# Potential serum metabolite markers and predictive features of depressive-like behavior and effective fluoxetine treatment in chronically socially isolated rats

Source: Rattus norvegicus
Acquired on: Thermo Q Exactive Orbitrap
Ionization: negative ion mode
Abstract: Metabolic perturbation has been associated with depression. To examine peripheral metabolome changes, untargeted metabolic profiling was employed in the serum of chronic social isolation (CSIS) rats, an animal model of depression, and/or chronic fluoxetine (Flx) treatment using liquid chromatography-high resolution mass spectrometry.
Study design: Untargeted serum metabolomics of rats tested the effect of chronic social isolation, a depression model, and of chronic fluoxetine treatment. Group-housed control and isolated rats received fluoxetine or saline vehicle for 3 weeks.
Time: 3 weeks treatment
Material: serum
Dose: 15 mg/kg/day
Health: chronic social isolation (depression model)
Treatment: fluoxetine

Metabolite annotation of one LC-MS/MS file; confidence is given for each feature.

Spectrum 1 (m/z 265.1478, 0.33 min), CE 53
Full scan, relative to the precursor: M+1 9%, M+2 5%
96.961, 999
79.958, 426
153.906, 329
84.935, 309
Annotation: C12H25O4S-; most likely C12H26O4S as [M-H]-. No structure assigned. Class: Organic sulfuric acids and derivatives.
Fragment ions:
  m/z 96.961 HO4S-
Structure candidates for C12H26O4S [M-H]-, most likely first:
  Dodecyl sulfate, CCCCCCCCCCCCOS(=O)(=O)O: 0.30
  7-methylundecyl hydrogen sulfate, CCCCC(C)CCCCCCOS(=O)(=O)O: 0.06
  2-butyloctyl hydrogen sulfate, CCCCCCC(CCCC)COS(=O)(=O)O: 0.05
  5-methylundecyl hydrogen sulfate, CCCCCCC(C)CCCCOS(=O)(=O)O: 0.04
  2-methylundecyl hydrogen sulfate, CCCCCCCCCC(C)COS(=O)(=O)O: 0.04
  none of these: 0.51

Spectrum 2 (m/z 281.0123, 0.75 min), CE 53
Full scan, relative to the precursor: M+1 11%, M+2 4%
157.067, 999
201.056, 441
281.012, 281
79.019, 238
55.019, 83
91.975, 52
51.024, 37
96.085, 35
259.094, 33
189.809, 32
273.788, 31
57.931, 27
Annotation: Best ion formula, uncertain: C12H9O6S-.
Fragment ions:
  m/z 55.019 C3H3O-
  m/z 79.019 C5H3O-
  m/z 157.067 C11H9O-
  m/z 201.056 C12H9O3- (loss of SO3)
  m/z 281.012 C12H9O6S- precursor

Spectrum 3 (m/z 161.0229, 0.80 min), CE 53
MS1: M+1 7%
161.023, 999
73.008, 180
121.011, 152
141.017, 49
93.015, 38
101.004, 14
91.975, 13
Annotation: C7H4F3O-; most likely C7H5F3O as [M-H]-. No structure assigned. Class: Benzene and substituted derivatives.
Fragment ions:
  m/z 141.017 C7H3F2O- (loss of HF)
  m/z 161.023 C7H4F3O- precursor
Structure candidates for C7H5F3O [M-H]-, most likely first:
  4-Trifluoromethylphenol, Oc1ccc(C(F)(F)F)cc1: 0.32
  3-(Trifluoromethyl)phenol, Oc1cccc(C(F)(F)F)c1: 0.14
  2-(trifluoromethyl)phenol, Oc1ccccc1C(F)(F)F: 0.11
  none of these: 0.43

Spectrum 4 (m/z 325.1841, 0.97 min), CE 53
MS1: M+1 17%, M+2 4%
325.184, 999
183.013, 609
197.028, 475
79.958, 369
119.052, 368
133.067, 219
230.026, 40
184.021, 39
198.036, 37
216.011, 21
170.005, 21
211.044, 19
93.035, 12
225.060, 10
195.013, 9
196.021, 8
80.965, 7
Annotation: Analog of C11-LAS (CCCCCCC(CCCC)c1ccc(S(=O)(=O)O)cc1); mass difference +14.0157, +CH2. Ion C18H29O3S-, neutral C18H30O3S. Suggests one more CH2 (methylated form or homolog). The scaffold is a hypothesis.
Fragment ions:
  m/z 80.965 HO3S-
  m/z 93.035 C6H5O-
  m/z 119.052 C8H7O-
  m/z 133.067 C9H9O-
  m/z 183.013 C8H7O3S-
  m/z 197.028 C9H9O3S-
  m/z 211.044 C10H11O3S-
  m/z 225.060 C11H13O3S-
  m/z 325.184 C18H29O3S- precursor

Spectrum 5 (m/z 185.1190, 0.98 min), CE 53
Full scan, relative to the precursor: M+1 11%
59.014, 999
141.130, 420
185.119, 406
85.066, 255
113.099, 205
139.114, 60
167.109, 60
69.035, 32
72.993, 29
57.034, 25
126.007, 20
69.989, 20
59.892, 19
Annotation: The ion is C10H17O3-.
Fragment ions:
  m/z 59.014 C2H3O2-
  m/z 85.066 C5H9O-
  m/z 139.114 C9H15O- (loss of CH2O2)
  m/z 141.130 C9H17O- (loss of CO2)
  m/z 167.109 C10H15O2- (loss of H2O)
  m/z 185.119 C10H17O3- precursor

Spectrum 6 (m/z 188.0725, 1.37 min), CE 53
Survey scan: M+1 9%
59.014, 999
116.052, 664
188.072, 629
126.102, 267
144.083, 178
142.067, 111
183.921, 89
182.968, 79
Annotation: The ion is C11H10NO2-. Class: Indoles and derivatives.
Fragment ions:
  m/z 59.014 C2H3O2-
  m/z 142.067 C10H8N- (loss of CH2O2)
  m/z 144.083 C10H10N- (loss of CO2)
  m/z 188.072 C11H10NO2- precursor

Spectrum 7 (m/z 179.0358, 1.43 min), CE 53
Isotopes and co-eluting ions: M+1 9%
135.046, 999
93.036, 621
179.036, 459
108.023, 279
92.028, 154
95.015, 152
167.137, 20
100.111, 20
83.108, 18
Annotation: C9H7O4-; most likely C9H8O4 as [M-H]-. No structure assigned. Class: Organooxygen compounds.
Fragment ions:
  m/z 92.028 C6H4O-•
  m/z 93.036 C6H5O- (loss of C3H2O3)
  m/z 95.015 C5H3O2- (loss of C4H4O2)
  m/z 135.046 C8H7O2- (loss of CO2)
  m/z 179.036 C9H7O4- precursor
Structure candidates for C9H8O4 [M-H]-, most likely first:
  4-acetoxybenzoic acid, CC(=O)Oc1ccc(C(=O)O)cc1: 0.04
  Umbellic acid, O=C(O)C=Cc1ccc(O)cc1O: 0.04
  3-(4-hydroxyphenyl)-3-oxopropanoic acid, O=C(O)CC(=O)c1ccc(O)cc1: 0.04
  none of these: 0.88

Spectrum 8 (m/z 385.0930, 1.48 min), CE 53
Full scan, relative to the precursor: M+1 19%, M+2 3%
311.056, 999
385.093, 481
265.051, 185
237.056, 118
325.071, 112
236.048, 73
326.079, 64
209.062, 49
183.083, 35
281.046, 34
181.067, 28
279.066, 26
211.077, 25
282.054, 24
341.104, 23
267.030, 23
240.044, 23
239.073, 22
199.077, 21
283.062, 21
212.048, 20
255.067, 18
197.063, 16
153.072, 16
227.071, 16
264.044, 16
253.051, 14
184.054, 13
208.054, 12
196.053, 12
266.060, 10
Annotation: The ion is C20H17O8-.
Fragment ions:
  m/z 209.062 C14H9O2-
  m/z 237.056 C15H9O3-
  m/z 265.051 C16H9O4-
  m/z 311.056 C17H11O6- (loss of C3H6O2)
  m/z 385.093 C20H17O8- precursor
